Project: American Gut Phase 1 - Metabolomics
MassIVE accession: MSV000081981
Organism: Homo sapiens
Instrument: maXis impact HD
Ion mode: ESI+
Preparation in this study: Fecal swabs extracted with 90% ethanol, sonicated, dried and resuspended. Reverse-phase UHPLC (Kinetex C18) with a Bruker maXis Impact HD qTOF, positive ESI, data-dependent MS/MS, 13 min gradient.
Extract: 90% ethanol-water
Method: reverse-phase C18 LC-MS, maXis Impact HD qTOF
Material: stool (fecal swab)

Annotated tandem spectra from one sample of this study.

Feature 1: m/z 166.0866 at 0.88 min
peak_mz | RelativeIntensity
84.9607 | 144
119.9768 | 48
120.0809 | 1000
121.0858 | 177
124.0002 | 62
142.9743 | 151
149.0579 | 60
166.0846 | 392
Ion C9H12NO2+, likely [M+H]+ of C9H11NO2; structure open.
Chance of each structure for C9H11NO2 [M+H]+: Phenylalanine, NC(Cc1ccccc1)C(=O)O (0.37) | none of these (0.63)

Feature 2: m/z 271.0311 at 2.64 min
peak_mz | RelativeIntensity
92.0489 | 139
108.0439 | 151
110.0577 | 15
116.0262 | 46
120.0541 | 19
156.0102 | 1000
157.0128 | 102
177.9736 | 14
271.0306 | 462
Main product ions: 156.0102 C6H6NO2S+, 108.0439 C6H6NO+. [M+H]+ of sulfamethizole (C9H10N4O2S2); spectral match. Cc1nnc(NS(=O)(=O)c2ccc(N)cc2)s1. (Benzene and substituted derivatives)

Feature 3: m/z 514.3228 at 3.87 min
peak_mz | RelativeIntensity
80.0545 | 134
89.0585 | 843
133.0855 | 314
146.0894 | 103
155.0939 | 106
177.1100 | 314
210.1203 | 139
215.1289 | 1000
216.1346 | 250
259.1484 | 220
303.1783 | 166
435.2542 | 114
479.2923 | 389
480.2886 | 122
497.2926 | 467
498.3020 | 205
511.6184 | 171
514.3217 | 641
Peaks explained: 497.2926 C23H45O11+, 89.0585 C4H9O2+. The ion is C23H48NO11+.

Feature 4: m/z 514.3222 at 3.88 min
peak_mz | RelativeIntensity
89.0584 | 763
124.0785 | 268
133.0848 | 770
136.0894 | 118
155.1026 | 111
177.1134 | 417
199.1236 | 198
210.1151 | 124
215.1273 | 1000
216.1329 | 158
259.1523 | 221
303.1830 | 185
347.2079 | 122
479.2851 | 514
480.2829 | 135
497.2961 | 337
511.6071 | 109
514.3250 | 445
Assigned ions: 497.2961 C23H45O11+, 479.2851 C23H43O10+, 215.1273 C11H19O4+, 133.0848 C6H13O3+. The ion is C23H48NO11+.

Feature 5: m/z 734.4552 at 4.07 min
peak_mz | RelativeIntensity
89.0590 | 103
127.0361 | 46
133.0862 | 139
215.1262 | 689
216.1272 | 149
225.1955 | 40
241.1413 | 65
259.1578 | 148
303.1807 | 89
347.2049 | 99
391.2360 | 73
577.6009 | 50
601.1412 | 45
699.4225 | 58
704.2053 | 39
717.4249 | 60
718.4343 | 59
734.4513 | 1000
Main product ions: 347.2049 C17H31O7+, 215.1262 C11H19O4+, 133.0862 C6H13O3+, 89.0590 C4H9O2+. The ion is C33H68NO16+.

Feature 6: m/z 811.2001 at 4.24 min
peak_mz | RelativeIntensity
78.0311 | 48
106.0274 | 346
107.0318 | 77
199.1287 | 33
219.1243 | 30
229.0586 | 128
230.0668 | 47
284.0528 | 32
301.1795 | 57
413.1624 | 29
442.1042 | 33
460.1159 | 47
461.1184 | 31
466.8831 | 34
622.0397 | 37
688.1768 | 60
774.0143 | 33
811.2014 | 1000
Main product ions: 688.1768 C39H30NO11+, 219.1243 C11H15N4O+. Ion C42H31N6O12+, likely [M+H]+ of C42H30N6O12; structure open. Class: Carboxylic acids and derivatives.
Chance of each structure for C42H30N6O12 [M+H]+: inositol hexanicotinate, O=C(OC1C(OC(=O)c2cccnc2)C(OC(=O)c2cccnc2)C(OC(=O)c2cccnc2)C(OC(=O)c2cccnc2)C1OC(=O)c1cccnc1)c1cccnc1 (0.46) | O=C(OC1C(OC(=O)c2cccnc2)C(OC(=O)c2cccnc2)C(OC(=O)c2ccccn2)C(OC(=O)c2cccnc2)C1OC(=O)c1cccnc1)c1cccnc1 (0.17) | O=C(OC1C(OC(=O)c2cccnc2)C(OC(=O)c2cccnc2)C(OC(=O)c2cccnc2)C(OC(=O)c2cccnc2)C1OC(=O)c1cccnc1)c1ccncc1 (0.12) | O=C(c1cccnc1)C1(O)C(O)(C(=O)c2cccnc2)C(O)(C(=O)c2cccnc2)C(O)(C(=O)c2cccnc2)C(O)(C(=O)c2cccnc2)C1(O)C(=O)c1cccnc1 (0.05) | none of these (0.20)

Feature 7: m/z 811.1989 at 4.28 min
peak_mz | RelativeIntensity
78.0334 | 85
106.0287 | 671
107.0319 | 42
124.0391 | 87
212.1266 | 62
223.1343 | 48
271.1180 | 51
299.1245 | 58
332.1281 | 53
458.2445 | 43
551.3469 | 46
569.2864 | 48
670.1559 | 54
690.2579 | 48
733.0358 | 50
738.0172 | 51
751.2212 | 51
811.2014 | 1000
Fragments: 124.0391 C6H6NO2+, 106.0287 C6H4NO+, 78.0334 C5H4N+. Ion C42H31N6O12+, likely [M+H]+ of C42H30N6O12; structure open.
Chance of each structure for C42H30N6O12 [M+H]+: inositol hexanicotinate, O=C(OC1C(OC(=O)c2cccnc2)C(OC(=O)c2cccnc2)C(OC(=O)c2cccnc2)C(OC(=O)c2cccnc2)C1OC(=O)c1cccnc1)c1cccnc1 (0.46) | O=C(OC1C(OC(=O)c2cccnc2)C(OC(=O)c2cccnc2)C(OC(=O)c2ccccn2)C(OC(=O)c2cccnc2)C1OC(=O)c1cccnc1)c1cccnc1 (0.19) | O=C(OC1C(OC(=O)c2cccnc2)C(OC(=O)c2cccnc2)C(OC(=O)c2cccnc2)C(OC(=O)c2cccnc2)C1OC(=O)c1cccnc1)c1ccncc1 (0.16) | none of these (0.19)

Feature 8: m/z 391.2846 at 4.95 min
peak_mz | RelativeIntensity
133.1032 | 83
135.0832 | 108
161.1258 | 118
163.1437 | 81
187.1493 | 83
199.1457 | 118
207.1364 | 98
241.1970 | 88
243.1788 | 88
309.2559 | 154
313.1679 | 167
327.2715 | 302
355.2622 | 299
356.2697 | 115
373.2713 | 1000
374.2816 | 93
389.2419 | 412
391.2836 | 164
Peaks explained: 373.2713 C24H37O3+, 355.2622 C24H35O2+, 309.2559 C23H33+. The ion is C24H39O4+. Class: Steroids and steroid derivatives.
Chance of each structure for C24H38O4 [M+H]+: 3a,7k-chenodeoxy-cholic-acid, CC(CCC(=O)O)C1CCC2C3C(=O)CC4CC(O)CCC4(C)C3CCC12C (0.07) | CC(CCC(=O)O)C1CCC2C3CCC4CCCCC4(C)C3C(=O)C(O)C12C (0.04) | 12-Ketolithocholic acid, CC(CCC(=O)O)C1CCC2C3CCC4CC(O)CCC4(C)C3CC(=O)C12C (0.03) | none of these (0.86)

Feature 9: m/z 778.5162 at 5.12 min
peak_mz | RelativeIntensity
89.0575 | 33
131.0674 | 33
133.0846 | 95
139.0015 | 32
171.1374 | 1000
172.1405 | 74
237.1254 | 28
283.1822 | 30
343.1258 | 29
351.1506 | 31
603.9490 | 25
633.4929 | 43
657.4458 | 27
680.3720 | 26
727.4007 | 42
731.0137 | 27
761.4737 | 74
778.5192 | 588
The ion is C36H76NO16+. Another ion of the same compound would help confirm this.

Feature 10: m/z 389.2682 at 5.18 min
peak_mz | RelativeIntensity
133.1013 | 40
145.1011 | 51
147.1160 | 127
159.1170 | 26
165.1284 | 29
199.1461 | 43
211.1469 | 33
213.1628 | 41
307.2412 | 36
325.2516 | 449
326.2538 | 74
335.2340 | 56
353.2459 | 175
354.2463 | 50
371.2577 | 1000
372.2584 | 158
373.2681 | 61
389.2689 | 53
Fragments: 371.2577 C24H35O3+, 353.2459 C24H33O2+, 325.2516 C23H33O+. The ion is C24H37O4+. Class: Steroids and steroid derivatives.

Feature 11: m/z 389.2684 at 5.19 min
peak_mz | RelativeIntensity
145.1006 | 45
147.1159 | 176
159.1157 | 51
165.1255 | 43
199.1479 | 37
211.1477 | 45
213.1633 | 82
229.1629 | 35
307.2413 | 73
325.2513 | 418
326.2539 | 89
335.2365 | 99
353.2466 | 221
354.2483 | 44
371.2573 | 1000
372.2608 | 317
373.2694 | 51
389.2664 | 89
Fragments: 371.2573 C24H35O3+, 353.2466 C24H33O2+, 335.2365 C24H31O+, 325.2513 C23H33O+, 213.1633 C16H21+, 147.1159 C11H15+. The ion is C24H37O4+. Class: Steroids and steroid derivatives.

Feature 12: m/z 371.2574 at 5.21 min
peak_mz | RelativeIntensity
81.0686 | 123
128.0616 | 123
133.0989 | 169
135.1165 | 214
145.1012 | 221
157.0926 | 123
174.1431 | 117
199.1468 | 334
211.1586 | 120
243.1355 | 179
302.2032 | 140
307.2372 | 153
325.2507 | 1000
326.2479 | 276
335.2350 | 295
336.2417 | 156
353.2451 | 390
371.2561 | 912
Assigned ions: 353.2451 C24H33O2+, 325.2507 C23H33O+. The ion is C24H35O3+.

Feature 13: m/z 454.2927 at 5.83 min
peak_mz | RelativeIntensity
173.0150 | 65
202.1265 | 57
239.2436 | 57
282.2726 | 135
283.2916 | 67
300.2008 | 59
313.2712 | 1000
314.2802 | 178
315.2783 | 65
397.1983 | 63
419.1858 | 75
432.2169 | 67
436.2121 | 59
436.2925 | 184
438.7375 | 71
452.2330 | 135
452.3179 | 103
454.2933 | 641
[M+H]+ of LPE 16:0, C21H44NO7P (rule-based lipid annotation).

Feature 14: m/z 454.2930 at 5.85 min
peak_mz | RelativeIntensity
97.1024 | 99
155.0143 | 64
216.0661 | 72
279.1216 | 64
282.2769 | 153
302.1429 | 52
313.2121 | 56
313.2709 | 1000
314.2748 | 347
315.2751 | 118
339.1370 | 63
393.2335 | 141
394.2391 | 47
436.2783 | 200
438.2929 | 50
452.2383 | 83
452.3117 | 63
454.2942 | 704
Main product ions: 313.2121 C14H34O5P+, 282.2769 C18H36NO+. lysophosphatidylethanolamine; LPE 16:0; C21H44NO7P; [M+H]+. Branching and the place of the chain on the backbone are not determined.

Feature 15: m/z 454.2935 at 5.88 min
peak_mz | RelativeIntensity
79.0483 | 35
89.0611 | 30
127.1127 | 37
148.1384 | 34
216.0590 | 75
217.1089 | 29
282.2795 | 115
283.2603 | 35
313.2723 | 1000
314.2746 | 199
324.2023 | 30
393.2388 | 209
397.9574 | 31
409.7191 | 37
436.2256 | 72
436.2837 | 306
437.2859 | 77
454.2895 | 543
Assigned ions: 436.2837 C21H43NO6P+, 313.2723 C19H37O3+. LPE 16:0, C21H44NO7P, [M+H]+; lysophosphatidylethanolamine by its class-specific fragments. Branching and the place of the chain on the backbone are not determined.

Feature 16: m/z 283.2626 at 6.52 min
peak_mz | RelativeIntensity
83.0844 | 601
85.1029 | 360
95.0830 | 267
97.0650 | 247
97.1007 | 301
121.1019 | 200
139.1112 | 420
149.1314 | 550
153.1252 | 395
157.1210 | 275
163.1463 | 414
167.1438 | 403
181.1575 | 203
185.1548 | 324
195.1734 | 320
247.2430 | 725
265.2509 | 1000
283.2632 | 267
Fragment formulas: 265.2509 C18H33O+, 247.2430 C18H31+. The ion is C18H35O2+.

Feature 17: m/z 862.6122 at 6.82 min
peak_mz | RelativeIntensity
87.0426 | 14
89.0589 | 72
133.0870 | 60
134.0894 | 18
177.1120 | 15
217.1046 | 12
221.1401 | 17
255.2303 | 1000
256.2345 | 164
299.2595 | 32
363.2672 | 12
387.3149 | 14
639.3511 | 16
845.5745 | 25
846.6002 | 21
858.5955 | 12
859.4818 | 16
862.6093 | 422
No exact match. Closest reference: *OCC(COP(=O)(O)OCC(CO)O*)O* with * = 3 chains, 42:2 in total ([M+NH4]+ 890.6481), shifted by -28.0313 (-C2H4). That gives C46H85O11P ([M+NH4]+). The link is tentative.

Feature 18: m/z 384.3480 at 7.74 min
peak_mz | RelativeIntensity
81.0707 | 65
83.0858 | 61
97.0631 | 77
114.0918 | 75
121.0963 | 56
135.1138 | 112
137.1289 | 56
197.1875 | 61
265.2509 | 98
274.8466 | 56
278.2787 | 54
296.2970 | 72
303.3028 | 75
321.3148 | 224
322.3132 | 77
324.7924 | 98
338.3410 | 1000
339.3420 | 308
Fragment formulas: 338.3410 C22H44NO+, 321.3148 C22H41O+. The ion is C23H46NO3+.
